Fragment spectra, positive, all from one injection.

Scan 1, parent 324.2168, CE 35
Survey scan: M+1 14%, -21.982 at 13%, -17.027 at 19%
strong (>30%): 57.0342 [C3H5O+] 59.0499 [C3H7O+] 93.0704 [C7H9+] 95.0860 [C7H11+] 99.0445 [C5H7O2+] 105.0702 [C8H9+] 115.0756 [C6H11O2+] 131.0855 [C10H11+ (loss of C8H19NO4)] 291.7528
medium (5-30%): 81.0704 [C6H9+] 143.0856 [C11H11+ (loss of C7H19NO4)] 157.1031 238.2340 301.0599
The ion is C18H30NO4+. Estimated probability 0.90. RT = 84 s

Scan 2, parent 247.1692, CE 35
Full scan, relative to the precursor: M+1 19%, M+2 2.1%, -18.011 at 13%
strong (>30%): 247.1691 [C16H23O2+ (precursor)]
medium (5-30%): 81.0705 [C6H9+ (loss of C10H14O2)] 91.0547 [C7H7+ (loss of C9H16O2)] 93.0704 [C7H9+ (loss of C9H14O2)] 95.0860 [C7H11+ (loss of C9H12O2)] 105.0702 [C8H9+ (loss of C8H14O2)] 119.0857 [C9H11+ (loss of C7H12O2)] 131.0857 [C10H11+ (loss of C6H12O2)] 133.1012 [C10H13+ (loss of C6H10O2)] 145.1012 [C11H13+ (loss of C5H10O2)] 159.1168 [C12H15+ (loss of C4H8O2)] 187.1481 [C14H19+ (loss of C2H4O2)] 211.1481 [C16H19+ (loss of 2 H2O)] 229.1585 [C16H21O+ (loss of H2O)]
The ion is C16H23O2+. Estimated probability 1.00. RT = 90 s

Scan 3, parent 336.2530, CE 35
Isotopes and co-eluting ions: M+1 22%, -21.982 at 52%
strong (>30%): 67.0549 [C5H7+] 69.0706 [C5H9+] 81.0704 [C6H9+] 83.0862 [C6H11+] 89.0602 93.0703 [C7H9+] 95.0860 [C7H11+] 105.0703 [C8H9+] 109.1015 [C8H13+] 129.0911 [C7H13O2+] 173.0809 202.1672 272.2086 319.2995
The ion is C20H34NO3+. Estimated probability 1.00. RT = 93 s

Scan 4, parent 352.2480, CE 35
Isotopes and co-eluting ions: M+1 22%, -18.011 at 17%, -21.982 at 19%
strong (>30%): 67.0550 [C5H7+] 79.0548 [C6H7+] 81.0705 [C6H9+] 91.0548 [C7H7+] 93.0704 [C7H9+] 99.0445 [C5H7O2+] 117.0701 [C9H9+] 119.0857 [C9H11+] 129.0699 [C10H9+] 131.0856 [C10H11+] 143.0855 [C11H11+] 145.1011 [C11H13+] 289.1793 299.2005 [C20H27O2+ (loss of 2 H2O + NH3)]
C20H34NO4+; most likely C20H30O4 as [M+NH4]+. No structure assigned. Estimated probability 0.85. RT = 93 s

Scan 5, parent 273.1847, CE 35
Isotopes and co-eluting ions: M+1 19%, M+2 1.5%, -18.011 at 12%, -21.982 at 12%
strong (>30%): 273.1847 [C18H25O2+ (precursor)]
medium (5-30%): 91.0548 [C7H7+ (loss of C11H18O2)] 105.0703 [C8H9+ (loss of C10H16O2)] 117.0702 [C9H9+ (loss of C9H16O2)] 119.0858 [C9H11+ (loss of C9H14O2)] 129.0700 [C10H9+ (loss of C8H16O2)] 131.0856 [C10H11+ (loss of C8H14O2)] 143.0856 [C11H11+ (loss of C7H14O2)] 145.1013 [C11H13+ (loss of C7H12O2)] 157.1012 [C12H13+ (loss of C6H12O2)] 159.1169 [C12H15+ (loss of C6H10O2)] 171.1169 [C13H15+ (loss of C5H10O2)] 213.1639 [C16H21+ (loss of C2H4O2)] 255.1743 [C18H23O+ (loss of H2O)]
The ion is C18H25O2+. Estimated probability 1.00. RT = 93 s

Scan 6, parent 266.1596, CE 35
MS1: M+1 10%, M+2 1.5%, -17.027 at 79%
strong (>30%): 99.0445 [C5H7O2+ (loss of C6H17NO4)]
medium (5-30%): 217.1071 [C10H17O5+ (loss of CH7NO)] 249.1333 [C11H21O6+ (loss of NH3)]
weak (<5%): 55.0186 111.0444 [C6H7O2+ (loss of C5H17NO4)] 115.0757 129.0549 161.0807 [C7H13O4+ (loss of C4H11NO2)] 187.0970
The ion is C11H24NO6+. Estimated probability 0.99. RT = 94 s

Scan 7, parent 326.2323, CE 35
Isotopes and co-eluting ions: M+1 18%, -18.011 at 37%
strong (>30%): 59.0499 [C3H7O+] 67.0550 [C5H7+] 69.0706 [C5H9+] 79.0548 [C6H7+] 81.0705 [C6H9+] 91.0548 [C7H7+] 93.0704 [C7H9+] 95.0860 [C7H11+] 105.0702 [C8H9+] 107.0859 [C8H11+] 117.0701 [C9H9+] 119.0857 [C9H11+] 273.1850 [C18H25O2+ (loss of 2 H2O + NH3)] 308.2306
C18H32NO4+; most likely C18H28O4 as [M+NH4]+. No structure assigned. Estimated probability 0.95. RT = 95 s

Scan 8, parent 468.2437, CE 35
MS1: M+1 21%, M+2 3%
strong (>30%): 111.0444 [C6H7O2+] 155.0702 [C8H11O3+] 173.0809 [C8H13O4+] 217.1070 [C10H17O5+] 433.2066
medium (5-30%): 83.0498 [C5H7O+] 101.0601 [C5H9O2+] 129.0547 [C6H9O3+] 261.1333 [C12H21O6+] 323.1700 [C14H27O8+ (loss of C6H11NO3)] 345.1540 389.1802
weak (<5%): 199.0966 [C10H15O4+] 235.1176 [C10H19O6+]
C20H38NO11+; most likely C20H34O11 as [M+NH4]+. No structure assigned. Likely class: Carboxylic acids and derivatives. Estimated probability 0.96. RT = 97 s.
Candidates for C20H34O11 [M+NH4]+, with the chance of each: O=C(O)CCCCC(=O)OCCOCCOCCOCCOC(=O)CCCCC(=O)O: 7%; O=C(CCCCC(=O)OCCOCCOC(=O)CCCCC(=O)OCCO)OCCO (in silico): 5%; not listed: 88%

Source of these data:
Instrument: Q Exactive
Material: marine particulate matter on filter
Setting: Puget Sound seawater, 8 m depth, summer
Latitude and longitude as deposited: 48.15 N, 123.01 W
Dose: 90 nM
Time: 48 hours
Treatment: 13C7,15N-labelled homarine
Method: HILIC positive mode DDA
Dataset: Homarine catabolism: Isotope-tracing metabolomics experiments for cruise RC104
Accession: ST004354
